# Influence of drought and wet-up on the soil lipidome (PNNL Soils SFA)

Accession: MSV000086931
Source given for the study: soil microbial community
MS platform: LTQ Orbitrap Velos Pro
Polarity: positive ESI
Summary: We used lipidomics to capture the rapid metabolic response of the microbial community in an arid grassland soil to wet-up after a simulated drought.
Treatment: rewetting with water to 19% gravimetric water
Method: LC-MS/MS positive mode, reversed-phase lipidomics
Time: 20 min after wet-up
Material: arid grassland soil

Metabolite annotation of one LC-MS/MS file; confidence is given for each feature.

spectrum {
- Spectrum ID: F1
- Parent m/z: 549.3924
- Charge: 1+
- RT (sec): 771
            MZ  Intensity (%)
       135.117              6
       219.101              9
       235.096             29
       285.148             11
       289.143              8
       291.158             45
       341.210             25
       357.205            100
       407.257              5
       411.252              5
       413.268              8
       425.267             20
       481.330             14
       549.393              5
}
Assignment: Ion formula probably C36H53O4+. Likely class: Prenol lipids.
Fragment ions: 135.117: C10H15+ | 219.101: C13H15O3+ | 235.096: C13H15O4+ | 285.148: C18H21O3+ | 289.143: C17H21O4+ | 291.158: C17H23O4+ | 341.210: C22H29O3+ | 357.205: C22H29O4+ | 407.257: C27H35O3+ | 411.252: C26H35O4+ | 413.268: C26H37O4+ | 425.267: C27H37O4+ | 481.330: C31H45O4+ | 549.393: C36H53O4+ (precursor)

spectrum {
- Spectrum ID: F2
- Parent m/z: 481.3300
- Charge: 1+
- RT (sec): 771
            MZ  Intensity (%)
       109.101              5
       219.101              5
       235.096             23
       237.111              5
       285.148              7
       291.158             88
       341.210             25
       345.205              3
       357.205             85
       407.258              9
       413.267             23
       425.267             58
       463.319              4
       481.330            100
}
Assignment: Ion formula probably C31H45O4+.
Fragment ions: 109.101: C8H13+ | 219.101: C13H15O3+ | 235.096: C13H15O4+ | 237.111: C13H17O4+ | 285.148: C18H21O3+ | 291.158: C17H23O4+ | 341.210: C22H29O3+ | 357.205: C22H29O4+ | 407.258: C27H35O3+ | 413.267: C26H37O4+ | 425.267: C27H37O4+ | 463.319: C31H43O3+ | 481.330: C31H45O4+ (precursor)

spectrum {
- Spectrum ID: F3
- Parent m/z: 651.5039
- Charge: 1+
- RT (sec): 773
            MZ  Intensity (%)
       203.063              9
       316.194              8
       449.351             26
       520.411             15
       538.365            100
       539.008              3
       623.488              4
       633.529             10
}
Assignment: Unassigned.

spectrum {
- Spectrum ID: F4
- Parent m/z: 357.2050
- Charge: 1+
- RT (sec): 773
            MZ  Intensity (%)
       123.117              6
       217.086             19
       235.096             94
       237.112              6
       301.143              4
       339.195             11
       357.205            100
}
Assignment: Composition C22H29O4+; not identified further. Possibly formed in the source.
Fragment ions: 123.117: C9H15+ | 217.086: C13H13O3+ | 235.096: C13H15O4+ | 237.112: C13H17O4+ | 339.195: C22H27O3+ | 357.205: C22H29O4+ (precursor)

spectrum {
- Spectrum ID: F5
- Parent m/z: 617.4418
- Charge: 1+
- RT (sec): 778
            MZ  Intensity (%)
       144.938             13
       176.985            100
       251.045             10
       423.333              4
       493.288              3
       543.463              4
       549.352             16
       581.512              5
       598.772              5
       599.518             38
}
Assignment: Unknown.

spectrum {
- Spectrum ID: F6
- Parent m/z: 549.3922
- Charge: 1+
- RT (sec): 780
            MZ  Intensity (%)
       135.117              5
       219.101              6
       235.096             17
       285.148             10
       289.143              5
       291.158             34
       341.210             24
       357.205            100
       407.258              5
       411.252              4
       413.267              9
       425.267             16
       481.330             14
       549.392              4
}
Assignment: Ion formula probably C36H53O4+. Likely class: Prenol lipids.
Fragment ions: 135.117: C10H15+ | 219.101: C13H15O3+ | 235.096: C13H15O4+ | 285.148: C18H21O3+ | 289.143: C17H21O4+ | 291.158: C17H23O4+ | 341.210: C22H29O3+ | 357.205: C22H29O4+ | 407.258: C27H35O3+ | 411.252: C26H35O4+ | 413.267: C26H37O4+ | 425.267: C27H37O4+ | 481.330: C31H45O4+ | 549.392: C36H53O4+ (precursor)

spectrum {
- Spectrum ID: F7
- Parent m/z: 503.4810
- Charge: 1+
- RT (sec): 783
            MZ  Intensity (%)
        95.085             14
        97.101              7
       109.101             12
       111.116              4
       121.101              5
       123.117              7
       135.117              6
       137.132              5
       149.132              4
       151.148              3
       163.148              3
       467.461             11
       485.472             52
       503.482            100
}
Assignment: Composition C34H63O2+; not identified further.
Fragment ions: 95.085: C7H11+ | 97.101: C7H13+ | 109.101: C8H13+ | 111.116: C8H15+ | 121.101: C9H13+ | 123.117: C9H15+ | 135.117: C10H15+ | 137.132: C10H17+ | 149.132: C11H17+ | 151.148: C11H19+ | 163.148: C12H19+ | 467.461: C34H59+ | 485.472: C34H61O+ | 503.482: C34H63O2+ (precursor)

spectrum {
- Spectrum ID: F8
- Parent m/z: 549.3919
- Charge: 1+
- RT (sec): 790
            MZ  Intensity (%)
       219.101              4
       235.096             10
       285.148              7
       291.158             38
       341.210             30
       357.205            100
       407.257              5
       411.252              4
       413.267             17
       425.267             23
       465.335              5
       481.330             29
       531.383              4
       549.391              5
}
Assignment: Ion formula probably C36H53O4+.
Fragment ions: 219.101: C13H15O3+ | 235.096: C13H15O4+ | 285.148: C18H21O3+ | 291.158: C17H23O4+ | 341.210: C22H29O3+ | 357.205: C22H29O4+ | 407.257: C27H35O3+ | 411.252: C26H35O4+ | 413.267: C26H37O4+ | 425.267: C27H37O4+ | 465.335: C31H45O3+ | 481.330: C31H45O4+ | 531.383: C36H51O3+ | 549.391: C36H53O4+ (precursor)

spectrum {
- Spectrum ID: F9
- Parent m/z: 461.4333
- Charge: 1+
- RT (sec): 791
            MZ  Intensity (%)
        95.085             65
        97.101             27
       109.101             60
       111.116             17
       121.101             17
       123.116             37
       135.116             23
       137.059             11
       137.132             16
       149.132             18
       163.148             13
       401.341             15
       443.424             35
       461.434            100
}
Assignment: Ion formula probably C31H57O2+.
Fragment ions: 95.085: C7H11+ | 97.101: C7H13+ | 109.101: C8H13+ | 111.116: C8H15+ | 121.101: C9H13+ | 123.116: C9H15+ | 135.116: C10H15+ | 137.059: C8H9O2+ | 137.132: C10H17+ | 149.132: C11H17+ | 163.148: C12H19+ | 443.424: C31H55O+ | 461.434: C31H57O2+ (precursor)

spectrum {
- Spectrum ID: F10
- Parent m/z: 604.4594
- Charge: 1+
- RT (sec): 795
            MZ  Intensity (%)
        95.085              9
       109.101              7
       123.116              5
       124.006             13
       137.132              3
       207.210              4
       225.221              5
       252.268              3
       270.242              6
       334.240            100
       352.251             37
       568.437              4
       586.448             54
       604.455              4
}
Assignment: Ion C33H66NO6S+, likely [M+H]+ of C33H65NO6S; structure open. Likely class: Fatty Acyls.
Fragment ions: 95.085: C7H11+ | 109.101: C8H13+ | 123.116: C9H15+ | 124.006: C2H6NO3S+ | 225.221: C15H29O+ | 270.242: C16H32NO2+ | 334.240: C17H36NO3S+ | 352.251: C17H38NO4S+ | 568.437: C33H62NO4S+ | 586.448: C33H64NO5S+ | 604.455: C33H66NO6S+ (precursor)
Possible structures for C33H65NO6S [M+H]+ (probability): CCCCCCCCC=CCCCCC(O)C(=O)NC(CS(=O)(=O)O)C(O)CCCCCCCCCCCCCC (0.12) | not listed (0.88)

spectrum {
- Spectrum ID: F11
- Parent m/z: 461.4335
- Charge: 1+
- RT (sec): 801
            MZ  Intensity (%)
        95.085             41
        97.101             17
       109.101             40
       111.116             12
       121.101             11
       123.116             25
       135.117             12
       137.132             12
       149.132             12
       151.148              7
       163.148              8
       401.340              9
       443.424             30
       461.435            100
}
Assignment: Ion formula probably C31H57O2+.
Fragment ions: 95.085: C7H11+ | 97.101: C7H13+ | 109.101: C8H13+ | 111.116: C8H15+ | 121.101: C9H13+ | 123.116: C9H15+ | 135.117: C10H15+ | 137.132: C10H17+ | 149.132: C11H17+ | 151.148: C11H19+ | 163.148: C12H19+ | 443.424: C31H55O+ | 461.435: C31H57O2+ (precursor)

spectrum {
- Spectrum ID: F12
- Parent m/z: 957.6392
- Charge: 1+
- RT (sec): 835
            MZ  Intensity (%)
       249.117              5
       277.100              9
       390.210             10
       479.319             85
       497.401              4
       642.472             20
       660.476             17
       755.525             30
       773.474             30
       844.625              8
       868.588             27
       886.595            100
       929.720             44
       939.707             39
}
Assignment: No annotation.

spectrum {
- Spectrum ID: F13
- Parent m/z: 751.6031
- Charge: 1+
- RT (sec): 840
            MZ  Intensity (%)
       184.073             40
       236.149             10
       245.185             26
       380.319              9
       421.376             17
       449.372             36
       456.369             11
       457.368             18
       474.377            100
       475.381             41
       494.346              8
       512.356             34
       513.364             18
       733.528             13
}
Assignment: Unknown.

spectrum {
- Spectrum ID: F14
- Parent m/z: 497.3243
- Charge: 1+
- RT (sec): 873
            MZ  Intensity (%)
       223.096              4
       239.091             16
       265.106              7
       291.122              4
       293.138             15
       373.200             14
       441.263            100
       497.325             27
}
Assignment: Formula only (level 4): ion C31H45O5+; adduct uncertain.
Fragment ions: 239.091: C12H15O5+ | 265.106: C14H17O5+ | 293.138: C16H21O5+ | 373.200: C22H29O5+ | 441.263: C27H37O5+ | 497.325: C31H45O5+ (precursor)

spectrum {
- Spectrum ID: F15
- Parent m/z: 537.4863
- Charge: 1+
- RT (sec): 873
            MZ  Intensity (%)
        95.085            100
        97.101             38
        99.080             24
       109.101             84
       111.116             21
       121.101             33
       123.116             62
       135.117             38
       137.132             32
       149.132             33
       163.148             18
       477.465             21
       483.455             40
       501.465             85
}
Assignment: Composition C34H65O4+; not identified further. Likely class: Fatty Acyls.
Fragment ions: 95.085: C7H11+ | 97.101: C7H13+ | 99.080: C6H11O+ | 109.101: C8H13+ | 111.116: C8H15+ | 121.101: C9H13+ | 123.116: C9H15+ | 135.117: C10H15+ | 137.132: C10H17+ | 149.132: C11H17+ | 163.148: C12H19+ | 477.465: C32H61O2+ | 483.455: C34H59O+ | 501.465: C34H61O2+

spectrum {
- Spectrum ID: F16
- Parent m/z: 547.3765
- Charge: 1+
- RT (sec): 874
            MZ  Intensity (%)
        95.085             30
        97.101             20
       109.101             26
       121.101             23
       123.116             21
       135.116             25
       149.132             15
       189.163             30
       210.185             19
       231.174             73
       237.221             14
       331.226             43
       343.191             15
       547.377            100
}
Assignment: Ion formula probably C36H51O4+. This ion alone may not settle the call.
Fragment ions: 95.085: C7H11+ | 97.101: C7H13+ | 109.101: C8H13+ | 121.101: C9H13+ | 123.116: C9H15+ | 135.116: C10H15+ | 149.132: C11H17+ | 189.163: C14H21+ | 231.174: C16H23O+ | 237.221: C16H29O+ | 331.226: C21H31O3+ | 343.191: C21H27O4+ | 547.377: C36H51O4+ (precursor)

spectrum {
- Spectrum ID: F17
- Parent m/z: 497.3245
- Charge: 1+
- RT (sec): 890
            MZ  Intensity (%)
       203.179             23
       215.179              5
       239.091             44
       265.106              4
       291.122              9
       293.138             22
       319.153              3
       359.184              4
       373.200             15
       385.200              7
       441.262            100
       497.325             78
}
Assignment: The ion is best explained as C31H45O5+.
Fragment ions: 203.179: C15H23+ | 215.179: C16H23+ | 239.091: C12H15O5+ | 265.106: C14H17O5+ | 291.122: C16H19O5+ | 293.138: C16H21O5+ | 373.200: C22H29O5+ | 385.200: C23H29O5+ | 441.262: C27H37O5+ | 497.325: C31H45O5+ (precursor)

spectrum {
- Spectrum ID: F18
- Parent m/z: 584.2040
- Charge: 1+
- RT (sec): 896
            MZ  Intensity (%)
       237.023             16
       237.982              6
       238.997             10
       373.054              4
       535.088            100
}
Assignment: No annotation.

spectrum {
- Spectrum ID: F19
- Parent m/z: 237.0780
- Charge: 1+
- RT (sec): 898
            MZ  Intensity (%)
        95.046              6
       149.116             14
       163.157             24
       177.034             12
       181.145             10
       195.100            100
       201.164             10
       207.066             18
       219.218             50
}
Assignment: Unknown.

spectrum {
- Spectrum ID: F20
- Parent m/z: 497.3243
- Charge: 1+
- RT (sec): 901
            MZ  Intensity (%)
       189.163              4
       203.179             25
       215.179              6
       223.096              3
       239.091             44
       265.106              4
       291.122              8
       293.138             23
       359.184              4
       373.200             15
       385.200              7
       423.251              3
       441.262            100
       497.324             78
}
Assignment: Formula only (level 4): ion C31H45O5+; adduct uncertain.
Fragment ions: 203.179: C15H23+ | 215.179: C16H23+ | 239.091: C12H15O5+ | 291.122: C16H19O5+ | 293.138: C16H21O5+ | 359.184: C21H27O5+ | 373.200: C22H29O5+ | 385.200: C23H29O5+ | 441.262: C27H37O5+ | 497.324: C31H45O5+ (precursor)

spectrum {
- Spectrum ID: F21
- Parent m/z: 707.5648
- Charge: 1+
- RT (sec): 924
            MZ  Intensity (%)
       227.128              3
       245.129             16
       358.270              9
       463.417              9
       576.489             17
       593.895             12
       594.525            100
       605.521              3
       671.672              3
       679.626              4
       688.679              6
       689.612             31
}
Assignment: Not annotated.

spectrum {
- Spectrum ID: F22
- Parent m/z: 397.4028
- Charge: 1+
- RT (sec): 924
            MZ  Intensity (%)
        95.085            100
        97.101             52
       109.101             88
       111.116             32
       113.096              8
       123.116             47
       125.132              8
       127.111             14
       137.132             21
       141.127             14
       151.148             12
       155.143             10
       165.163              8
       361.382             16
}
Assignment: Ion C26H53O2+, likely [M+H]+ of C26H52O2; structure open. Likely class: Fatty Acyls.
Fragment ions: 95.085: C7H11+ | 97.101: C7H13+ | 109.101: C8H13+ | 111.116: C8H15+ | 113.096: C7H13O+ | 123.116: C9H15+ | 125.132: C9H17+ | 127.111: C8H15O+ | 137.132: C10H17+ | 141.127: C9H17O+ | 151.148: C11H19+ | 155.143: C10H19O+ | 165.163: C12H21+ | 361.382: C26H49+

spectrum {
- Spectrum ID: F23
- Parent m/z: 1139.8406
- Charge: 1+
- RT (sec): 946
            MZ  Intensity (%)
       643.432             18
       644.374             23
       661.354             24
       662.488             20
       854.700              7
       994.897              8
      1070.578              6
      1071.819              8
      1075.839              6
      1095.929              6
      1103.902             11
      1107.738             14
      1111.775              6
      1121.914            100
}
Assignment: No annotation.

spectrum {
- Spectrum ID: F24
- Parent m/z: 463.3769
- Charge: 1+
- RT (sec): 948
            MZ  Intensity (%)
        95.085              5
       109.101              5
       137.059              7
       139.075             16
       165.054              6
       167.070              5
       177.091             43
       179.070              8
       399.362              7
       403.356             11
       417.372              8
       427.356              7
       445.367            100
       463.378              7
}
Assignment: Ion C29H51O4+, likely [M+H]+ of C29H50O4; structure open.
Fragment ions: 95.085: C7H11+ | 109.101: C8H13+ | 137.059: C8H9O2+ | 139.075: C8H11O2+ | 165.054: C9H9O3+ | 167.070: C9H11O3+ | 177.091: C11H13O2+ | 179.070: C10H11O3+ | 399.362: C28H47O+ | 403.356: C27H47O2+ | 417.372: C28H49O2+ | 427.356: C29H47O2+ | 445.367: C29H49O3+ | 463.378: C29H51O4+ (precursor)
Possible structures for C29H50O4 [M+H]+ (probability): CC1=C(C)C(=O)C2(CCC(C)(O)CCCC(C)CCCC(C)CCCC(C)C)OC2(C)C1=O (0.12) | Alpha-Tocospiro A, CC(=O)C1(O)C(C)=C(C)C(=O)C12CCC(C)(CCCC(C)CCCC(C)CCCC(C)C)O2 (0.11) | CC1=C(CCC(C)(O)CCCC(C)CCCC(C)CCCC(C)C)C(=O)C2(C)OC2(C)C1=O (0.11) | CC(=O)C12OC(C)(CCCC(C)CCCC(C)CCCC(C)C)CCC1(O)C(=O)C(C)=C2C (0.05) | CC1=C2CCC(C)(CCCC(C)CCCC(C)CCCC(C)C)OC23OC3(C)C(C)(O)C1=O (0.03) | not listed (0.58)

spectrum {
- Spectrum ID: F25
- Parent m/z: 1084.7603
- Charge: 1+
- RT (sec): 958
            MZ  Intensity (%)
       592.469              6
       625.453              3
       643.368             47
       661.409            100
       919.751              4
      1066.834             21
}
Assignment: Not annotated.

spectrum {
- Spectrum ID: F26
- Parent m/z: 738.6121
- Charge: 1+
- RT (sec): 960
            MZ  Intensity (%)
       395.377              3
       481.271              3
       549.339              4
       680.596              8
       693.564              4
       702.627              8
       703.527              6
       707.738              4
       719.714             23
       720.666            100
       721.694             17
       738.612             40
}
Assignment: Unknown.

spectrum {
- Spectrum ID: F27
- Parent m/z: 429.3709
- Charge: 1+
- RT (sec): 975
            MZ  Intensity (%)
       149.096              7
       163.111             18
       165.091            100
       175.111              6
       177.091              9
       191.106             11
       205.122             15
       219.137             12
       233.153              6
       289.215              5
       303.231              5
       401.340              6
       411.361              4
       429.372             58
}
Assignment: Composition C29H49O2+; not identified further. Likely class: Prenol lipids.
Fragment ions: 149.096: C10H13O+ | 163.111: C11H15O+ | 165.091: C10H13O2+ | 175.111: C12H15O+ | 177.091: C11H13O2+ | 191.106: C12H15O2+ | 205.122: C13H17O2+ | 219.137: C14H19O2+ | 233.153: C15H21O2+ | 289.215: C19H29O2+ | 303.231: C20H31O2+ | 401.340: C27H45O2+ | 411.361: C29H47O+ | 429.372: C29H49O2+ (precursor)

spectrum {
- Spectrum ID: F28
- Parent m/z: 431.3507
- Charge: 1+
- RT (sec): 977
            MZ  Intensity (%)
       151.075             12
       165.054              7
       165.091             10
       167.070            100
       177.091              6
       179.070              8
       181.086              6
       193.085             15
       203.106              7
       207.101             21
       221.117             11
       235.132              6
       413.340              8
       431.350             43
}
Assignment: Composition C28H47O3+; not identified further.
Fragment ions: 151.075: C9H11O2+ | 165.054: C9H9O3+ | 165.091: C10H13O2+ | 167.070: C9H11O3+ | 177.091: C11H13O2+ | 179.070: C10H11O3+ | 181.086: C10H13O3+ | 193.085: C11H13O3+ | 203.106: C13H15O2+ | 207.101: C12H15O3+ | 221.117: C13H17O3+ | 235.132: C14H19O3+ | 413.340: C28H45O2+ | 431.350: C28H47O3+ (precursor)

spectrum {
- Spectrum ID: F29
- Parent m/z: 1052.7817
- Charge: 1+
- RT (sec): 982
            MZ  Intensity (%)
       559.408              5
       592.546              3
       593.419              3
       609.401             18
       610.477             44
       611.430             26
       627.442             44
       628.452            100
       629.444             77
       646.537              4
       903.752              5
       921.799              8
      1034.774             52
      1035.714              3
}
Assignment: Not annotated.

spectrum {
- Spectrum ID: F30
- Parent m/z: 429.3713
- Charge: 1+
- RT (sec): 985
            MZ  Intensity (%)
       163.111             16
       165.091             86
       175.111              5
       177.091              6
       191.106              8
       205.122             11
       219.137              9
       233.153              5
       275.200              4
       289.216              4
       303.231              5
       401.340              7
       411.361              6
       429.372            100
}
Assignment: Composition C29H49O2+; not identified further. Likely class: Prenol lipids.
Fragment ions: 163.111: C11H15O+ | 165.091: C10H13O2+ | 175.111: C12H15O+ | 177.091: C11H13O2+ | 191.106: C12H15O2+ | 205.122: C13H17O2+ | 219.137: C14H19O2+ | 233.153: C15H21O2+ | 275.200: C18H27O2+ | 289.216: C19H29O2+ | 303.231: C20H31O2+ | 401.340: C27H45O2+ | 411.361: C29H47O+ | 429.372: C29H49O2+ (precursor)
